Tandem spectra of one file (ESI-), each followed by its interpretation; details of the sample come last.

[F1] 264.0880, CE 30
91.0544 33
102.0549 228 C4H8NO2-
128.0343 332 C5H6NO3-
135.0443 28
143.8641 15
146.0449 999 C5H8NO4- from *NC(CCC(=O)O)C(=O)O
196.0455 15
245.8788 63
246.0777 16
264.0875 165 C13H14NO5- (precursor)
Annotation: [M-H]- of C13H15NO5: N-Phenylacetylglutamic acid, O=C(O)CCC(NC(=O)Cc1ccccc1)C(=O)O. Retention time: 390 s.
Possible structures for C13H15NO5 [M-H]- (probability): 93% N-Phenylacetylglutamic acid, O=C(O)CCC(NC(=O)Cc1ccccc1)C(=O)O | 7% none of these

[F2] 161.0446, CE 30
57.0333 792 C3H5O-
59.0125 252 C2H3O2- acetate or sugar cross-ring ion
71.0124 85
73.0281 85 C3H5O2- (loss of C3H4O3)
85.0282 21
87.0076 198
99.0440 999 C5H7O2- (loss of CH2O3)
101.0233 287 C4H5O3- from *C(C)(O)CC(=O)O
113.0232 21
161.0444 365 C6H9O5- (precursor)
Annotation: [M-H]- of Meglutol (C6H10O5); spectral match. CC(O)(CC(=O)O)CC(=O)O. Retention time: 392 s.

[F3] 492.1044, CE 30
74.9897 205 C2H3OS-
79.9561 123
95.9511 516
96.9588 999 HO4S-
234.0804 155 C9H16NO4S-
259.0130 31
274.9904 24
428.1056 222
477.0800 34
492.1042 377 C16H30NO10S3- (precursor)
Annotation: C16H31NO10S3, [M-H]-: (Methylsulfinyl)octyl glucosinolate or an isomer (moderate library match). CS(=O)CCCCCCCCC(=NOS(=O)(=O)O)SC1OC(CO)C(O)C(O)C1O. Retention time: 393 s.

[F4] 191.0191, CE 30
57.0332 88 C3H5O-
59.0125 120 C2H3O2-
71.0126 346 C3H3O2-
83.0127 107 C4H3O2-
85.0282 82 C4H5O2-
87.0075 128 C3H3O3-
99.0076 273 C4H3O3- (loss of C2H4O4)
111.0076 237 C5H3O3- (loss of CH4O4)
112.9869 999 C4HO4- (loss of C2H6O3)
129.0182 95 C5H5O4- (loss of CH2O3)
Annotation: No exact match. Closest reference: Dehydroascorbic acid, O=C1OC(C(O)CO)C(=O)C1=O ([M-H]- 173.0092), shifted by +18.0106 (+H2O). That gives C6H7O7-. Most simply water added: a hydrated form, or a less dehydrated ion of the same compound, position undetermined. The scaffold is a hypothesis. Retention time: 395 s.

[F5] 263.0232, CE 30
83.0491 22
95.0489 28
95.9511 12
96.9589 999 HO4S-
113.0597 140 C6H9O2-
183.0656 94 C9H11O4- (loss of SO3)
193.0171 168 C6H9O5S- (loss of C3H2O2)
263.0233 231 C9H11O7S- (precursor)
Annotation: Ion C9H11O7S-, likely [M-H]- of C9H12O7S; structure open. Retention time: 396 s.

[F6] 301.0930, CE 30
59.0125 999 C2H3O2-
71.0126 80 C3H3O2-
73.0282 34
85.0283 37
101.0232 71 C4H5O3-
113.0231 40 C5H5O3-
127.0027 24
161.0448 51 C6H9O5-
175.0240 36
259.0823 41 C11H15O7- (loss of C2H2O)
Annotation: Composition C13H17O8-; not identified further. Retention time: 400 s.

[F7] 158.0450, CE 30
84.0442 28
86.0599 750 C4H8NO- (loss of C2O3)
112.0393 999 C5H6NO2- (loss of CH2O2)
114.0549 266 C5H8NO2- (loss of CO2)
158.0451 359 C6H8NO4- (precursor)
Annotation: Composition C6H8NO4-; not identified further. Retention time: 400 s.

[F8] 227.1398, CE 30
57.0333 101 C3H5O-
71.0125 111 C3H3O2-
85.0284 89 C4H5O2-
99.0076 791 C4H3O3-
111.0076 305 C5H3O3-
112.9869 526
129.0182 172
173.0084 258
209.1290 95 C11H17N2O2- (loss of H2O)
227.1399 999 C11H19N2O3- (precursor)
Annotation: Composition C11H19N2O3-; not identified further. Retention time: 400 s.

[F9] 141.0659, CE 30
81.0446 999 C4H5N2- (loss of C2H4O2)
105.0445 29
123.0554 56 C6H7N2O- (loss of H2O)
141.0659 96 C6H9N2O2- (precursor)
Annotation: Composition C6H9N2O2-; not identified further. Retention time: 403 s.

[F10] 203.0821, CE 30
72.0078 232 C2H2NO2-
74.0235 330 C2H4NO2- glycinate
116.0495 779 C8H6N- from *c1c[nH]c2ccccc12
129.0573 18
130.0652 23 C9H8N- from *Cc1c[nH]c2ccccc12
142.0652 217 C10H8N- (loss of CH3NO2)
159.0919 258 C10H11N2- (loss of CO2)
186.0554 48 C11H8NO2- (loss of NH3)
203.0822 999 C11H11N2O2- (precursor)
Annotation: Tryptophan, C11H12N2O2, [M-H]-, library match (level 2). SMILES NC(Cc1c[nH]c2ccccc12)C(=O)O. Retention time: 405 s.

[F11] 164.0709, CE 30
72.0078 286 C2H2NO2- (loss of C7H8)
91.0541 22
147.0162 12
147.0442 999 C9H7O2- (loss of NH3)
164.0708 727 C9H10NO2- (precursor)
Annotation: [M-H]- of C9H11NO2: Phenylalanine, NC(Cc1ccccc1)C(=O)O. Retention time: 405 s.
Possible structures for C9H11NO2 [M-H]- (probability): 97% Phenylalanine, NC(Cc1ccccc1)C(=O)O | 3% none of these

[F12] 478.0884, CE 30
74.9897 164 C2H3OS-
79.9560 110
95.9511 446
96.9589 999 HO4S- hydrogen sulfate
220.0654 47
252.0374 28
259.0135 32
414.0905 287
463.0654 33
478.0884 511 C15H28NO10S3- (precursor)
Annotation: Level 2: Glucoibarin | C15H29NO10S3 | [M-H]- | O1C(CO)C(O)C(O)C(O)C1SC(CCCCCCC[S+](C)[O-])=NOS(=O)(=O)O. Retention time: 413 s.

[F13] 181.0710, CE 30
59.0125 446 C2H3O2-
71.0125 482 C3H3O2-
73.0282 158 C3H5O2-
85.0282 108 C4H5O2- (loss of C2H8O4)
89.0232 325 C3H5O3- (loss of C3H8O3)
101.0232 519 C4H5O3- (loss of C2H8O3)
119.0336 129 C4H7O4- (loss of C2H6O2)
131.0336 156 C5H7O4- (loss of CH6O2)
163.0606 215 C6H11O5- (loss of H2O)
181.0711 999 C6H13O6- (precursor)
Annotation: [M-H]- of C6H14O6. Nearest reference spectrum Mannitol, OCC(O)C(O)C(O)C(O)CO; the fit is partial, so an isomer is as likely. Retention time: 421 s.

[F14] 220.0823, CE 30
58.0048 16
58.0285 16 C2H4NO-
59.0125 999 C2H3O2-
71.0125 119 C3H3O2-
72.9916 18 C2HO3-
83.0125 45 C4H3O2-
89.0233 101 C3H5O3-
100.0392 331 C4H6NO2-
101.0233 203 C4H5O3-
119.0338 137 C4H7O4-
Annotation: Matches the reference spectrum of N-acetylglucosamine. Formula C8H15NO6, ion [M-H]-, structure CC(O)=NC1C(O)OC(CO)C(O)C1O. The isomer N-Acetyl-D-Mannosamine (CC(O)=NC(C=O)C(O)C(O)C(O)CO) fits about as well. Retention time: 423 s.

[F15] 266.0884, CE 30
59.0125 999 C2H3O2-
66.9409 23
71.0126 161 C3H3O2-
83.0127 35 C4H3O2-
89.0231 313 C3H5O3-
100.0392 452 C4H6NO2-
101.0233 666 C4H5O3-
119.0338 669 C4H7O4-
139.0634 23
142.0500 84 C6H8NO3-
Annotation: N-acetylglucosamine, C8H15NO6, [M+HCOO]-, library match (level 2). SMILES CC(O)=NC1C(O)OC(CO)C(O)C1O Could also be N-Acetyl-D-Mannosamine (CC(O)=NC(C=O)C(O)C(O)C(O)CO). Retention time: 425 s.

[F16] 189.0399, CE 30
73.0282 14
99.0075 220 C4H3O3- (loss of C3H6O3)
113.9944 15
129.0183 999 C5H5O4- (loss of C2H4O2)
174.0163 265
189.0401 296 C7H9O6- (precursor)
Annotation: Composition C7H9O6-; not identified further. Retention time: 426 s.

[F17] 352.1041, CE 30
102.0548 133 C4H8NO2-
128.0342 343 C5H6NO3-
146.0449 999 C5H8NO4-
164.0471 170
179.0706 226 C10H11O3-
205.0504 162 C11H9O4-
223.0612 121
262.1097 49
334.0935 51
352.1047 168 C16H18NO8- (precursor)
Annotation: Ion C16H18NO8-, likely [M-H]- of C16H19NO8; structure open. Likely class: Carboxylic acids and derivatives. Retention time: 426 s.
Possible structures for C16H19NO8 [M-H]- (probability): 19% COc1cc(C=CC(=O)NC(CCC(=O)O)C(=O)O)cc(OC)c1O (in silico) | 81% none of these

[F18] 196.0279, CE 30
79.9560 41
80.9640 28 HO3S-
88.0391 38 C3H6NO2-
106.9797 229 C2H3O3S- (loss of C3H7NO2)
150.0219 5
196.0280 999 C5H10NO5S- (precursor)
Annotation: Ion formula probably C5H10NO5S-. Retention time: 428 s.

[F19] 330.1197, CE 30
59.0127 53 C2H3O2-
87.0076 160 C3H3O3-
122.0602 137 C7H8NO-
136.0758 154 C8H10NO-
150.0551 999 C8H8NO2-
152.0708 96 C8H10NO2-
176.0710 115 C10H10NO2-
194.0819 65 C10H12NO3-
312.1091 520
330.1195 319 C14H20NO8- (precursor)
Annotation: Ion C14H20NO8-, likely [M-H]- of C14H21NO8; structure open. Likely class: Pyridines and derivatives. Retention time: 429 s.
Possible structures for C14H21NO8 [M-H]- (probability): 26% Pyridoxine + O-Hex, Cc1ncc(COC2OC(CO)C(O)C(O)C2O)c(CO)c1O | 12% Cc1ncc(COC2(CO)OC(CO)C(O)C2O)c(CO)c1O | 7% Cc1ncc(COCC2OC(O)C(O)C(O)C2O)c(CO)c1O | 55% none of these

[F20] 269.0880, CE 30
71.0128 141 C3H3O2-
89.0232 899 C3H5O3-
101.0234 221 C4H5O3-
131.8766 157
161.0451 215 C6H9O5-
223.0813 999 C8H15O7- (loss of CH2O2)
Annotation: Composition C9H17O9-; not identified further. Retention time: 430 s.

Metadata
Sample origin: Arabidopsis thaliana
Instrument: Thermo Q Exactive HF hybrid Orbitrap
Method: HILIC amide, negative mode
Material: plant tissue
Project: Arabidopsis Nit1 knockout metabolomics
Accession: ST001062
